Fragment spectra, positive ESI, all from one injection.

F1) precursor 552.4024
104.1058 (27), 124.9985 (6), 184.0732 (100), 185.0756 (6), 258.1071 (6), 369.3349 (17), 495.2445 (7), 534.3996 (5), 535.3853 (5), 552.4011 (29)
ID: lysophosphatidylcholine; LPC 20:0; C28H58NO7P; [M+H]+. RT = 428 s.
Annotated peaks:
184.0732 C5H15NO4P+
369.3349 C23H45O3+
552.4011 precursor

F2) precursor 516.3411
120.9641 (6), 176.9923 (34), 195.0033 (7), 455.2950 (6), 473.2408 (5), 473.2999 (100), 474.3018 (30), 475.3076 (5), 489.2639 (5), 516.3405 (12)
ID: Lipid LPE O-20:1 (C25H52NO6P, [M+Na]+); chains and positions are not fixed. This ion alone may not settle the call. Confidence 0.91. RT = 433 s.
Annotated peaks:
176.9923 C3H7NaO5P+
195.0033 C3H9NaO6P+
473.2999 C23H47NaO6P+ (loss of C2H5N)
516.3405 precursor

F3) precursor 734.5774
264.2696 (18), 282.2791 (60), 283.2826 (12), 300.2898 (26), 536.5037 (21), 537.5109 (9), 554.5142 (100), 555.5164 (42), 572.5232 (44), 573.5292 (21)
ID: C40H80NO10+; most likely C40H79NO10 as [M+H]+. No structure assigned. Class: Sphingolipids. Confidence 0.98. RT = 507 s.
Annotated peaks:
264.2696 C18H34N+
282.2791 C18H36NO+
300.2898 C18H38NO2+
536.5037 C34H66NO3+
554.5142 C34H68NO4+
572.5232 C34H70NO5+

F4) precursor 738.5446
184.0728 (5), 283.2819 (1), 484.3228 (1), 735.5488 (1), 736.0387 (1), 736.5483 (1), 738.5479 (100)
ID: Level 3: PC O-34:5 | C42H76NO7P | [M+H]+. RT = 521 s.
Annotated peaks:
184.0728 C5H15NO4P+
738.5479 precursor

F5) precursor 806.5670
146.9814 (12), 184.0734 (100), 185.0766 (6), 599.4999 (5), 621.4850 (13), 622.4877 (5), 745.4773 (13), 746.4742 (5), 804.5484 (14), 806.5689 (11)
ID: C46H81NO8P+; most likely C46H80NO8P as [M+H]+. No structure assigned. Class: Glycerophospholipids. Confidence 0.94. RT = 542 s.
Annotated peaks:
184.0734 C5H15NO4P+
599.4999 C39H67O4+
806.5689 precursor

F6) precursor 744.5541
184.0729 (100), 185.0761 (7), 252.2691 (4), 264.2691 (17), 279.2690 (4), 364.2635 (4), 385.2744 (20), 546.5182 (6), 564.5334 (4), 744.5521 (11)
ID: The ion is C41H79NO8P+. Class: Glycerophospholipids. Confidence 0.99. RT = 543 s.
Annotated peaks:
184.0729 C5H15NO4P+
252.2691 C17H34N+
264.2691 C18H34N+
279.2690 C19H35O+
364.2635 C25H34NO+
385.2744 C25H37O3+
564.5334 C36H70NO3+
744.5521 precursor

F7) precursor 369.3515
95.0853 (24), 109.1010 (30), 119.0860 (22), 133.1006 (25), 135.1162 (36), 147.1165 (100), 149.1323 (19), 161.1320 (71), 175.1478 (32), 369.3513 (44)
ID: The ion is C27H45+. Confidence 1.00. RT = 546 s.
Annotated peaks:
95.0853 C7H11+
109.1010 C8H13+
119.0860 C9H11+
133.1006 C10H13+
135.1162 C10H15+
147.1165 C11H15+
149.1323 C11H17+
161.1320 C12H17+
175.1478 C13H19+
369.3513 precursor

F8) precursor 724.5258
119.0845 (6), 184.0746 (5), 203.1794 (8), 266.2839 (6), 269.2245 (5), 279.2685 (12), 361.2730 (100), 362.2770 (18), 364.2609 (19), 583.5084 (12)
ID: C41H75NO7P+; most likely C41H74NO7P as [M+H]+. No structure assigned. Class: Glycerophospholipids. Confidence 0.97. RT = 550 s.
Annotated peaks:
119.0845 C9H11+
184.0746 C12H10NO+
203.1794 C15H23+
266.2839 C18H36N+
279.2685 C19H35O+
361.2730 C23H37O3+
364.2609 C18H39NO4P+
583.5084 C39H67O3+

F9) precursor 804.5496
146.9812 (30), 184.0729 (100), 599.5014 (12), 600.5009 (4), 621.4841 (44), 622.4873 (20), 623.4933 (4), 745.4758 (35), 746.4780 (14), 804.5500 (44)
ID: The ion is C44H80NNaO8P+. Class: Glycerophospholipids. Confidence 0.98. RT = 553 s.
Annotated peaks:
146.9812 C2H5NaO4P+
745.4758 C41H71NaO8P+ (loss of C3H9N)
804.5500 precursor

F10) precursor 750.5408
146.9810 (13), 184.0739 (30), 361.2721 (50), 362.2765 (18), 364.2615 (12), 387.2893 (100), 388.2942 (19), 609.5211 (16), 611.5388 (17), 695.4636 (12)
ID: The ion is C43H77NO7P+. Class: Glycerophospholipids. Confidence 1.00. RT = 554 s.
Annotated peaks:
184.0739 C5H15NO4P+
361.2721 C23H37O3+
387.2893 C25H39O3+
611.5388 C41H71O3+

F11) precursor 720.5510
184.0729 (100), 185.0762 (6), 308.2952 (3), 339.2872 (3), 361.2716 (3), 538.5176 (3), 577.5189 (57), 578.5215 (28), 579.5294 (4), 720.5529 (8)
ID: Level 3: PC 31:0 | C39H78NO8P | [M+H]+. RT = 562 s.
Annotated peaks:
184.0729 C5H15NO4P+
577.5189 C37H69O4+
720.5529 precursor

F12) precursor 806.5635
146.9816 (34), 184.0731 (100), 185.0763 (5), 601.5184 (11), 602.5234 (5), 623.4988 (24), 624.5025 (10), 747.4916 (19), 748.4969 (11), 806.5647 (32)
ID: C46H81NO8P+; most likely C46H80NO8P as [M+H]+. No structure assigned. Class: Glycerophospholipids. Confidence 0.95. RT = 564 s.
Annotated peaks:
184.0731 C5H15NO4P+
601.5184 C39H69O4+
623.4988 C34H72O7P+
747.4916 C43H72O8P+ (loss of C3H9N)
806.5647 precursor

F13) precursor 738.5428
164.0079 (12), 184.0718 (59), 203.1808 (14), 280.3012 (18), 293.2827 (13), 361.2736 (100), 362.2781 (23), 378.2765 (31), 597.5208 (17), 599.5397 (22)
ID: The ion is C42H77NO7P+. Class: Glycerophospholipids. Confidence 1.00. RT = 565 s.
Annotated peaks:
184.0718 C9H12O4+•
293.2827 C20H37O+
361.2736 C23H37O3+
378.2765 C19H41NO4P+
597.5208 C40H69O3+
599.5397 C40H71O3+

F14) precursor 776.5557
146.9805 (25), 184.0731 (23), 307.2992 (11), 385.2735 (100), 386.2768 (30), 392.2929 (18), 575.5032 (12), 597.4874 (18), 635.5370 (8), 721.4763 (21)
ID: The ion is C45H79NO7P+. Class: Glycerophospholipids. Confidence 1.00. RT = 567 s.
Annotated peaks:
184.0731 C5H15NO4P+
307.2992 C21H39O+
385.2735 C25H37O3+
575.5032 C37H67O4+

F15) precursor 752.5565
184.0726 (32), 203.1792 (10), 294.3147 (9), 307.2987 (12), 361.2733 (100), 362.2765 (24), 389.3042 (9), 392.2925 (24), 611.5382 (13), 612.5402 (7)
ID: The ion is C43H79NO7P+. Confidence 1.00. RT = 574 s.
Annotated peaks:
184.0726 C5H15NO4P+
203.1792 C15H23+
294.3147 C20H40N+
307.2987 C21H39O+
361.2733 C23H37O3+
389.3042 C25H41O3+
611.5382 C41H71O3+

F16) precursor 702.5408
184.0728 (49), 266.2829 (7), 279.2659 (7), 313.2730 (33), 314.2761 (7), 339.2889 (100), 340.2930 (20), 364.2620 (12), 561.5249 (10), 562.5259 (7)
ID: The ion is C39H77NO7P+. Class: Glycerophospholipids. Confidence 1.00. RT = 576 s.
Annotated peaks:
184.0728 C5H15NO4P+
266.2829 C18H36N+
313.2730 C19H37O3+
339.2889 C21H39O3+
561.5249 C37H69O3+

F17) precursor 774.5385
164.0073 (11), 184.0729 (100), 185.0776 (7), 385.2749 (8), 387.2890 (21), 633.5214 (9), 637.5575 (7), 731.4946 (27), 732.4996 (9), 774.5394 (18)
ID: The ion is C43H78NNaO7P+. Class: Glycerophospholipids. This ion alone may not settle the call. Confidence 0.97. RT = 577 s.
Annotated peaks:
164.0073 C2H8NNaO4P+
385.2749 C25H37O3+
387.2890 C25H39O3+
731.4946 C41H73NaO7P+ (loss of C2H5N)
774.5394 precursor

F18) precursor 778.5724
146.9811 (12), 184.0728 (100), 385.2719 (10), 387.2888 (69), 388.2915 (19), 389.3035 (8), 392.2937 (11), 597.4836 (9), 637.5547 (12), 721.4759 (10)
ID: The ion is C45H81NO7P+. Class: Glycerophospholipids. Confidence 0.98. RT = 578 s.
Annotated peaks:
184.0728 C5H15NO4P+
387.2888 C25H39O3+
389.3035 C25H41O3+
597.4836 C32H70O7P+
637.5547 C43H73O3+

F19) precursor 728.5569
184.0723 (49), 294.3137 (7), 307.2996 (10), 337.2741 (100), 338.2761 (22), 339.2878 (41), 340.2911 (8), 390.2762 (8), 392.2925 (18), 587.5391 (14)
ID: The ion is C41H79NO7P+. Class: Glycerophospholipids. Confidence 1.00. RT = 583 s.
Annotated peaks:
184.0723 C5H15NO4P+
294.3137 C20H40N+
307.2996 C21H39O+
337.2741 C21H37O3+
339.2878 C21H39O3+
390.2762 C20H41NO4P+
587.5391 C39H71O3+

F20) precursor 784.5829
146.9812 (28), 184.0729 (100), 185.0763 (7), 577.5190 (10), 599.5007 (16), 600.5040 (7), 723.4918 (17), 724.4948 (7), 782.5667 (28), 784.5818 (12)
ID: C44H83NO8P+; most likely C44H82NO8P as [M+H]+. No structure assigned. Class: Glycerophospholipids. Confidence 0.98. RT = 588 s.
Annotated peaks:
184.0729 C5H15NO4P+
577.5190 C37H69O4+
599.5007 C39H67O4+
784.5818 precursor

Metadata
Sample origin: Homo sapiens
Acquired on: impact
Study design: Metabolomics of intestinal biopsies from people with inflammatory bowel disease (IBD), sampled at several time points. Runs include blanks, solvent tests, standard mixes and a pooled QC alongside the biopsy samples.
Clinical group: inflammatory bowel disease
Material: intestinal biopsy
Accession: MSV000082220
